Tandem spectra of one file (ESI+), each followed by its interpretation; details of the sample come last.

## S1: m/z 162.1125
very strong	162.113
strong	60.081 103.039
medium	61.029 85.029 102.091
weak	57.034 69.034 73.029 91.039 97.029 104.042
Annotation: Composition C7H16NO3+; not identified further. Confidence 1.00. Retention time: 14 s.
Fragment ions: 57.034 C3H5O+ (C4H11NO2 lost) | 60.081 C3H10N+ (C4H6O3 lost) | 61.029 C2H5O2+ (C5H11NO lost) | 69.034 C4H5O+ (C3H11NO2 lost) | 73.029 C3H5O2+ (C4H11NO lost) | 85.029 C4H5O2+ (C3H11NO lost) | 91.039 C3H7O3+ (C4H9N lost) | 102.091 C5H12NO+ (C2H4O2 lost) | 103.039 C4H7O3+ (C3H9N lost) | 162.113 precursor

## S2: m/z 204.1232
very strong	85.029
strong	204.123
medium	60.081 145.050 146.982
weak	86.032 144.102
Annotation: [M]+ of Acetylcarnitine (C9H18NO4); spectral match. C(CC(=O)O)(C[N+](C)(C)C)OC(C)=O In shorthand, CAR 2:0. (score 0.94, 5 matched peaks). Retention time: 17 s.
Fragment ions: 60.081 C3H10N+ protonated trimethylamine | 85.029 C4H5O2+ acylcarnitine marker | 144.102 C7H14NO2+ (C2H4O2 lost) | 145.050 C6H9O4+ (*CC(CC(=O)O)OC(C)=O) | 204.123 precursor

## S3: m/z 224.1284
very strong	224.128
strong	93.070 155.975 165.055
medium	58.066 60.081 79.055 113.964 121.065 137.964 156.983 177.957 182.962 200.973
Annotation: Composition C12H18NO3+; not identified further. Confidence 1.00. Retention time: 27 s.
Fragment ions: 58.066 C3H8N+ (C9H10O3 lost) | 60.081 C3H10N+ (C9H8O3 lost) | 79.055 C6H7+ (C6H11NO3 lost) | 93.070 C7H9+ (C5H9NO3 lost) | 121.065 C8H9O+ (C4H9NO2 lost) | 165.055 C9H9O3+ (C3H9N lost) | 224.128 precursor

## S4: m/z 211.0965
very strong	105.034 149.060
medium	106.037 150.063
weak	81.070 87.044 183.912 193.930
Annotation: C11H15O4+; most likely C11H14O4 as [M+H]+. No structure assigned. Confidence 0.99. Retention time: 9 s.
Possible structures for C11H14O4 [M+H]+ (probability): 2-(2-Hydroxyethoxy)ethyl benzoate, O=C(OCCOCCO)c1ccccc1 (57%) | not listed (43%)
Fragment ions: 105.034 C7H5O+ (C4H10O3 lost) | 149.060 C9H9O2+ (C2H6O2 lost)

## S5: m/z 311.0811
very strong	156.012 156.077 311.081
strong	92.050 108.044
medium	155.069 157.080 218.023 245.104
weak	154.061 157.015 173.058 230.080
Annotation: Sulfadimethoxine, C12H14N4O4S, [M+H]+, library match (level 2). SMILES COc1cc(NS(=O)(=O)c2ccc(N)cc2)nc(OC)n1 The isomer Sulfadoxine (COc1ncnc(NS(=O)(=O)c2ccc(N)cc2)c1OC) fits about as well. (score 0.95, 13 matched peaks). Retention time: 15 s.
Fragment ions: 92.050 C6H6N+ | 108.044 C6H6NO+ | 154.061 C6H8N3O2+ (C6H7NO2S lost) | 156.012 C6H6NO2S+ (C6H9N3O2 lost) | 156.077 C6H10N3O2+ (C6H5NO2S lost) | 218.023 C6H8N3O4S+ (C6H7N lost) | 245.104 C12H13N4O2+ (H2O2S lost) | 311.081 precursor

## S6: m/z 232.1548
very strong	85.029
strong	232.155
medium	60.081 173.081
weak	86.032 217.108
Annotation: [M+H]+ of CAR 4:0, C11H21NO4; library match, given at the level the spectrum supports. The spectrum gives chain length, not branching or attachment site. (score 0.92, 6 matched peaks). Retention time: 23 s.
Fragment ions: 60.081 C3H10N+ (C8H12O4 lost) | 85.029 C4H5O2+ (C7H17NO2 lost) | 173.081 C8H13O4+ (C3H9N lost) | 232.155 precursor

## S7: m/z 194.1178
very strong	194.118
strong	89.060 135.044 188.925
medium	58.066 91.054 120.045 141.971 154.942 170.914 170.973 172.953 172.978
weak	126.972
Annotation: C11H16NO2+; most likely C11H15NO2 as [M+H]+. No structure assigned. Confidence 0.90. Retention time: 24 s.
Possible structures for C11H15NO2 [M+H]+ (probability): 1,3-Benzodioxolylbutanamine, CCC(N)Cc1ccc2c(c1)OCO2 (12%) | CNC(C)Cc1cccc(C(=O)O)c1 (in silico) (4%) | not listed (84%)
Fragment ions: 58.066 C3H8N+ (C8H8O2 lost) | 91.054 C7H7+ (C4H9NO2 lost) | 120.045 C7H6NO+ (C4H10O lost) | 135.044 C8H7O2+ (C3H9N lost) | 194.118 precursor

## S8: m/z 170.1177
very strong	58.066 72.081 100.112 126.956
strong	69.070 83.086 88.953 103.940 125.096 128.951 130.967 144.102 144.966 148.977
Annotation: Composition C9H16NO2+; not identified further. Confidence 0.99. Retention time: 28 s.
Fragment ions: 69.070 C5H9+ (C4H7NO2 lost) | 83.086 C6H11+ (C3H5NO2 lost) | 125.096 C8H13O+ (CH3NO lost)

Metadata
Sample origin: Mus musculus
Acquired on: Q Exactive
Study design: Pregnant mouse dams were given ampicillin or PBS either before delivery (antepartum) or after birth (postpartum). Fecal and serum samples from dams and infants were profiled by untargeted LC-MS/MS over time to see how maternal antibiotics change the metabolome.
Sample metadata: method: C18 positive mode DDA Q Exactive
Data set: Maternal Infant Mouse Antibiotics
